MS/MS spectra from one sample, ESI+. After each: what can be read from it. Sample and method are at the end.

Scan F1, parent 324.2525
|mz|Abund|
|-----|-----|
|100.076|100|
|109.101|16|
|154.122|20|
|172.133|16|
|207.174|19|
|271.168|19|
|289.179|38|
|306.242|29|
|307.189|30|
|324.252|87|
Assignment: The ion is C19H34NO3+. Confidence 1.00. Retention time: 514 s.
Fragment ions: 100.076: C5H10NO+; 109.101: C8H13+; 154.122: C9H16NO+; 172.133: C9H18NO2+; 207.174: C14H23O+; 306.242: C19H32NO2+; 324.252: precursor

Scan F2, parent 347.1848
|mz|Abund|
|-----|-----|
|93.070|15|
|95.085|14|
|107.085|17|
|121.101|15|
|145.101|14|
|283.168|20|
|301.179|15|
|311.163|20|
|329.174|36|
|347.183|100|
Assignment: The ion is C20H27O5+. Confidence 1.00. Retention time: 518 s.
Fragment ions: 93.070: C7H9+; 95.085: C7H11+; 107.085: C8H11+; 283.168: C19H23O2+; 301.179: C19H25O3+; 329.174: C20H25O4+; 347.183: precursor

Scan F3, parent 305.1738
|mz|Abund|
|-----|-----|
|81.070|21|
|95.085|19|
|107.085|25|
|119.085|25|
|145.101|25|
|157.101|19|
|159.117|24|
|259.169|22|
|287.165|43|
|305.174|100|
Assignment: The ion is C18H25O4+. Confidence 1.00. Retention time: 519 s.
Fragment ions: 81.070: C6H9+; 95.085: C7H11+; 107.085: C8H11+; 119.085: C9H11+; 157.101: C12H13+; 159.117: C12H15+; 259.169: C17H23O2+; 287.165: C18H23O3+; 305.174: precursor

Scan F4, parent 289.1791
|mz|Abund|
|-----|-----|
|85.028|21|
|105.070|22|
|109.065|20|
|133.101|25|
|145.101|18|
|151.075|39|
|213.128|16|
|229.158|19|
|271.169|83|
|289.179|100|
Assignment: The ion is C18H25O3+. Confidence 0.99. Retention time: 520 s.
Fragment ions: 85.028: C4H5O2+; 105.070: C8H9+; 109.065: C7H9O+; 151.075: C9H11O2+; 213.128: C15H17O+; 229.158: C16H21O+; 271.169: C18H23O2+; 289.179: precursor

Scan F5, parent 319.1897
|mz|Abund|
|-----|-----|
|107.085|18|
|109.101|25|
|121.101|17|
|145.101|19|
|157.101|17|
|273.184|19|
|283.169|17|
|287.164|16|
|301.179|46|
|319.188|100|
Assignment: The ion is C19H27O4+. Confidence 1.00. Retention time: 521 s.
Fragment ions: 107.085: C8H11+; 109.101: C8H13+; 157.101: C12H13+; 273.184: C18H25O2+; 283.169: C19H23O2+; 287.164: C18H23O3+; 301.179: C19H25O3+; 319.188: precursor

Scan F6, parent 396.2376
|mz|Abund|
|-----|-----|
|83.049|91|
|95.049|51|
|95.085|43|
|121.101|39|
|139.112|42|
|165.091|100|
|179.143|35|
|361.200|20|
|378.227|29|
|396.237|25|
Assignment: The ion is C21H34NO6+. Confidence 1.00. Retention time: 523 s.
Fragment ions: 83.049: C5H7O+; 95.049: C6H7O+; 95.085: C7H11+; 139.112: C9H15O+; 165.091: C10H13O2+; 179.143: C12H19O+; 361.200: C21H29O5+; 378.227: C21H32NO5+; 396.237: precursor

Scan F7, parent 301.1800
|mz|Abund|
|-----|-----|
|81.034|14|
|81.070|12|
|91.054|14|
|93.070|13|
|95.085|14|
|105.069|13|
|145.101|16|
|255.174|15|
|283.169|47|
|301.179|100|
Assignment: The ion is C19H25O3+. Confidence 1.00. Retention time: 524 s.
Fragment ions: 81.034: C5H5O+; 81.070: C6H9+; 91.054: C7H7+; 93.070: C7H9+; 95.085: C7H11+; 105.069: C8H9+; 255.174: C18H23O+; 283.169: C19H23O2+; 301.179: precursor

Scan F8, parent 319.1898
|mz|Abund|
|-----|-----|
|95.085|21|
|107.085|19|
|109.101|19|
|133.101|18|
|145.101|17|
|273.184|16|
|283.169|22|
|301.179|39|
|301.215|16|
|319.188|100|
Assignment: Level 3: related to the [M+H]+ ion of Damsin, C=C1C(=O)OC2C1CCC(C)C1CCC(=O)C12C, with +C4H6O (+70.0419 Da). So [M+H]+ of C19H26O4. Treat the relationship as a lead only. Retention time: 529 s.
Fragment ions: 95.085: C7H11+; 107.085: C8H11+; 273.184: C18H25O2+; 283.169: C19H23O2+; 301.179: C19H25O3+; 319.188: precursor

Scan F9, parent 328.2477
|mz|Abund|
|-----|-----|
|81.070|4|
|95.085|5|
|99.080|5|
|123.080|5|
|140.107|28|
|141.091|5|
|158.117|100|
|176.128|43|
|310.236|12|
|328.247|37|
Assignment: Level 3: C18H33NO4 | [M+H]+ | CC(C)CC1NC(=O)CCCCCCCC(C)OC(=O)CC1O or isomer. Retention time: 533 s.
Fragment ions: 123.080: C8H11O+; 140.107: C8H14NO+; 158.117: C8H16NO2+; 176.128: C8H18NO3+; 310.236: C18H32NO3+; 328.247: precursor

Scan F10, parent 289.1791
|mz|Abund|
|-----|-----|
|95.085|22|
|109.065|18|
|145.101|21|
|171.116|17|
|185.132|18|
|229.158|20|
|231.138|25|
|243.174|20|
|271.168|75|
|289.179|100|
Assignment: The ion is C18H25O3+. Confidence 0.98. Retention time: 534 s.
Fragment ions: 95.085: C7H11+; 109.065: C7H9O+; 171.116: C13H15+; 185.132: C14H17+; 229.158: C16H21O+; 231.138: C15H19O2+; 243.174: C17H23O+; 271.168: C18H23O2+; 289.179: precursor

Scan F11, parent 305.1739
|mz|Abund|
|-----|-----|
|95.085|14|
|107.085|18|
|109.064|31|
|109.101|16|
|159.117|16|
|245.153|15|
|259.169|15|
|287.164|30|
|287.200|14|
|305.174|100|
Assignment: The ion is C18H25O4+. Confidence 1.00. Retention time: 535 s.
Fragment ions: 95.085: C7H11+; 107.085: C8H11+; 109.064: C7H9O+; 109.101: C8H13+; 159.117: C12H15+; 245.153: C16H21O2+; 259.169: C17H23O2+; 287.164: C18H23O3+; 305.174: precursor

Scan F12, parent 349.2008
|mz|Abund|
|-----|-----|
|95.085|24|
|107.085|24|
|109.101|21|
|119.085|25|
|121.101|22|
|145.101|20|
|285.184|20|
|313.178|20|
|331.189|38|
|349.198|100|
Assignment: The ion is C20H29O5+. Confidence 1.00. Retention time: 536 s.
Fragment ions: 95.085: C7H11+; 107.085: C8H11+; 109.101: C8H13+; 119.085: C9H11+; 285.184: C19H25O2+; 313.178: C20H25O3+; 331.189: C20H27O4+; 349.198: precursor

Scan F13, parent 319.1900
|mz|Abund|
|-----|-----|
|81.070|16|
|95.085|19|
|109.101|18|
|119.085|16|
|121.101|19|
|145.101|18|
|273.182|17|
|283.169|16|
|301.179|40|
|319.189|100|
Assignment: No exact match. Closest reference: Dihydroartemisinin, CC1CCC2C(C)C(O)OC3OC4(C)CCC1C32OO4 ([M+H-2H2O]+ 249.1485), shifted by +70.0419 (+C4H6O). That gives C19H27O4+. The link is tentative. Retention time: 536 s.
Fragment ions: 81.070: C6H9+; 95.085: C7H11+; 119.085: C9H11+; 283.169: C19H23O2+; 301.179: C19H25O3+; 319.189: precursor

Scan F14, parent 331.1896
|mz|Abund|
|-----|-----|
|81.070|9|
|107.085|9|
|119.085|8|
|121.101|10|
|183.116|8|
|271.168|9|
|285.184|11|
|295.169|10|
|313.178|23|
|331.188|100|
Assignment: The ion is C20H27O4+. Confidence 0.98. Retention time: 537 s.
Fragment ions: 81.070: C6H9+; 107.085: C8H11+; 119.085: C9H11+; 183.116: C14H15+; 271.168: C18H23O2+; 285.184: C19H25O2+; 295.169: C20H23O2+; 313.178: C20H25O3+; 331.188: precursor

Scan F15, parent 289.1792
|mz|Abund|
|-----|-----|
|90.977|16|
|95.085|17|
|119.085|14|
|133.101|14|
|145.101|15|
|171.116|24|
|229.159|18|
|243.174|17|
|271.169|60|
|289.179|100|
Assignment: The ion is C18H25O3+. Confidence 1.00. Retention time: 540 s.
Fragment ions: 95.085: C7H11+; 119.085: C9H11+; 171.116: C13H15+; 229.159: C16H21O+; 243.174: C17H23O+; 271.169: C18H23O2+; 289.179: precursor

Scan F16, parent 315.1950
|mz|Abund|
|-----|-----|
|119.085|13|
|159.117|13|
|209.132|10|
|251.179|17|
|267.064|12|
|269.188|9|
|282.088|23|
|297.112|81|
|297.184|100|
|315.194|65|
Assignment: The ion is C20H27O3+. Confidence 0.97. Retention time: 544 s.
Fragment ions: 119.085: C9H11+; 159.117: C12H15+; 209.132: C16H17+; 251.179: C19H23+; 297.184: C20H25O2+; 315.194: precursor

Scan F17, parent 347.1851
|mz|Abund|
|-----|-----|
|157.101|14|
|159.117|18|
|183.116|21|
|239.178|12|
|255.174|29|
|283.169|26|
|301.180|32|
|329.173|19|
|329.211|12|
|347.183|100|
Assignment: The ion is C20H27O5+. Confidence 1.00. Retention time: 545 s.
Fragment ions: 157.101: C12H13+; 159.117: C12H15+; 183.116: C14H15+; 239.178: C18H23+; 255.174: C18H23O+; 283.169: C19H23O2+; 301.180: C19H25O3+; 329.173: C20H25O4+; 347.183: precursor

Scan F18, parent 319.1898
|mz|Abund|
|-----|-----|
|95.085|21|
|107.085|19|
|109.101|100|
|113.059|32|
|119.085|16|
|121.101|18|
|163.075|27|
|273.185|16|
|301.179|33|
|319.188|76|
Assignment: The ion is C19H27O4+. Confidence 1.00. Retention time: 545 s.
Fragment ions: 95.085: C7H11+; 107.085: C8H11+; 109.101: C8H13+; 113.059: C6H9O2+; 119.085: C9H11+; 163.075: C10H11O2+; 273.185: C18H25O2+; 301.179: C19H25O3+; 319.188: precursor

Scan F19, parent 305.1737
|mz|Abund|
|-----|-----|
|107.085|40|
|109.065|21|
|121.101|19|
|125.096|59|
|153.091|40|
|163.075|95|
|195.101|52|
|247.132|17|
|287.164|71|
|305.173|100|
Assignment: The ion is C18H25O4+. Confidence 1.00. Retention time: 547 s.
Fragment ions: 107.085: C8H11+; 109.065: C7H9O+; 125.096: C8H13O+; 153.091: C9H13O2+; 163.075: C10H11O2+; 195.101: C11H15O3+; 247.132: C15H19O3+; 287.164: C18H23O3+; 305.173: precursor

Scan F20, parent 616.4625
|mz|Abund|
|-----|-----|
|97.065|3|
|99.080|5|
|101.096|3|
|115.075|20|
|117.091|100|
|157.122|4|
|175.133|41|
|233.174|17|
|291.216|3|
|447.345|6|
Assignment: PPG (10), CC(O)COC(C)COC(C)COC(C)COC(C)COC(C)COC(C)COC(C)COC(C)COC(C)CO or a close isomer (C30H62O11, [M+NH4]+). Class: Organooxygen compounds. Confidence 0.95. Retention time: 548 s.
Fragment ions: 99.080: C6H11O+; 115.075: C6H11O2+; 117.091: C6H13O2+; 157.122: C9H17O2+; 175.133: C9H19O3+; 233.174: C12H25O4+
Structure candidates for C30H62O11 [M+NH4]+, most likely first: PPG (10), CC(O)COC(C)COC(C)COC(C)COC(C)COC(C)COC(C)COC(C)COC(C)COC(C)CO, p=0.48; CC(O)COC(C)COC(C)COC(C)COC(C)COCC(C)OCC(C)OCC(C)OCC(C)OCC(C)O, p=0.10; not listed, p=0.42

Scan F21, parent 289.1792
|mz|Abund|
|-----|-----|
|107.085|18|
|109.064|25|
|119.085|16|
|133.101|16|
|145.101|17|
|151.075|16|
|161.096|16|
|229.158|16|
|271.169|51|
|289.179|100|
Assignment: The ion is C18H25O3+. Confidence 0.99. Retention time: 549 s.
Fragment ions: 107.085: C8H11+; 109.064: C7H9O+; 119.085: C9H11+; 151.075: C9H11O2+; 161.096: C11H13O+; 229.158: C16H21O+; 271.169: C18H23O2+; 289.179: precursor
Structure candidates for C18H24O3 [M+H]+, most likely first: CC(=O)C=CC=C(C)C=CC1=C(C)C(=O)C(O)CC1(C)C, p=0.19; not listed, p=0.81

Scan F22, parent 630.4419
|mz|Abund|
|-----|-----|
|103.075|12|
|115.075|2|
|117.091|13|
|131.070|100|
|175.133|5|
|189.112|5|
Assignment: Likely formula C30H60O12 ([M+NH4]+, ion C30H64NO12+). Confidence 0.96. Retention time: 550 s.
Fragment ions: 103.075: C5H11O2+; 117.091: C6H13O2+; 131.070: C6H11O3+; 175.133: C9H19O3+; 189.112: C9H17O4+
Structure candidates for C30H60O12 [M+NH4]+, most likely first: CC(O)COC(C)COC(C)COC(C)COC(C)COC(C)COC(C)COC(C)COC(C)COC(C)C(=O)O (in silico), p=0.09; CC(O)COC(C)COC(C)COC(C)COC(C)COC(C)COC(C)COC(C)COC(C)COCCC(=O)O, p=0.06; not listed, p=0.85

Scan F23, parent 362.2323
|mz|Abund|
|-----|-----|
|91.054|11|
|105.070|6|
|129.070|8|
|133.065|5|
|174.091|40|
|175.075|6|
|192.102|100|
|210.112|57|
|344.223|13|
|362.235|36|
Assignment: The ion is C21H32NO4+. Confidence 0.99. Retention time: 552 s.
Fragment ions: 91.054: C7H7+; 105.070: C8H9+; 129.070: C10H9+; 133.065: C9H9O+; 174.091: C11H12NO+; 175.075: C11H11O2+; 192.102: C11H14NO2+; 210.112: C11H16NO3+; 362.235: precursor

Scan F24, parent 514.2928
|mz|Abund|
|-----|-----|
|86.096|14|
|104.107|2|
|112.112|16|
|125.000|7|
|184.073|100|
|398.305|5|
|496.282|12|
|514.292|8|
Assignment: Level 3: LPC 18:5 | C26H44NO7P | [M+H]+. Retention time: 553 s.
Fragment ions: 86.096: C5H12N+; 112.112: C7H14N+; 125.000: C2H6O4P+; 184.073: C5H15NO4P+; 496.282: C26H43NO6P+; 514.292: precursor

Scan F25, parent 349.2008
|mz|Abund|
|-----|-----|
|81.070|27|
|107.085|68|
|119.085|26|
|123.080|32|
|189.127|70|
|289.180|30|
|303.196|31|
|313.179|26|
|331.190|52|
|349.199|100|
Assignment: The ion is C20H29O5+. Confidence 1.00. Retention time: 556 s.
Fragment ions: 81.070: C6H9+; 107.085: C8H11+; 119.085: C9H11+; 123.080: C8H11O+; 189.127: C13H17O+; 289.180: C18H25O3+; 313.179: C20H25O3+; 331.190: C20H27O4+; 349.199: precursor

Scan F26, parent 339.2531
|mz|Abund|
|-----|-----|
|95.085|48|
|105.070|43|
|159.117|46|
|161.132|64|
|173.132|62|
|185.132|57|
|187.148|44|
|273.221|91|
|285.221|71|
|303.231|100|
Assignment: The ion is C20H35O4+. Confidence 1.00. Retention time: 558 s.
Fragment ions: 95.085: C7H11+; 105.070: C8H9+; 159.117: C12H15+; 161.132: C12H17+; 173.132: C13H17+; 185.132: C14H17+; 273.221: C19H29O+; 285.221: C20H29O+; 303.231: C20H31O2+

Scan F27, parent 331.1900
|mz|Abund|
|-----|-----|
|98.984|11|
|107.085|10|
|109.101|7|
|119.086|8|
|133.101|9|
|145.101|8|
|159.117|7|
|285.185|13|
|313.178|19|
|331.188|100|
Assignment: The ion is C20H27O4+. Confidence 0.99. Retention time: 563 s.
Fragment ions: 107.085: C8H11+; 109.101: C8H13+; 119.086: C9H11+; 159.117: C12H15+; 285.185: C19H25O2+; 313.178: C20H25O3+; 331.188: precursor

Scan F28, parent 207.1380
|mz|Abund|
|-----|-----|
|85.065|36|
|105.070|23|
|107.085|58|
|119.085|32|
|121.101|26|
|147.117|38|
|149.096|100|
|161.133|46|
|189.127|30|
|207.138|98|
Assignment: The ion is C13H19O2+. Confidence 1.00. Retention time: 566 s.
Fragment ions: 85.065: C5H9O+; 105.070: C8H9+; 107.085: C8H11+; 119.085: C9H11+; 147.117: C11H15+; 149.096: C10H13O+; 161.133: C12H17+; 189.127: C13H17O+; 207.138: precursor

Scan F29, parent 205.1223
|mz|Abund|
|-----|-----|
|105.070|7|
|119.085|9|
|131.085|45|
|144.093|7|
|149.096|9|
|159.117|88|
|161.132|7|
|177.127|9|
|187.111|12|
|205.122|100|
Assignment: The ion is C13H17O2+. Confidence 1.00. Retention time: 568 s.
Fragment ions: 105.070: C8H9+; 119.085: C9H11+; 131.085: C10H11+; 149.096: C10H13O+; 159.117: C12H15+; 161.132: C12H17+; 177.127: C12H17O+; 187.111: C13H15O+; 205.122: precursor

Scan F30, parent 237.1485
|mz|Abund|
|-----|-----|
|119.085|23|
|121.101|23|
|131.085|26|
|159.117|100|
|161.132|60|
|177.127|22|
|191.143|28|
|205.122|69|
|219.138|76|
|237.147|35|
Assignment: The ion is C14H21O3+. Confidence 1.00. Retention time: 571 s.
Fragment ions: 119.085: C9H11+; 131.085: C10H11+; 159.117: C12H15+; 161.132: C12H17+; 177.127: C12H17O+; 191.143: C13H19O+; 205.122: C13H17O2+; 219.138: C14H19O2+; 237.147: precursor
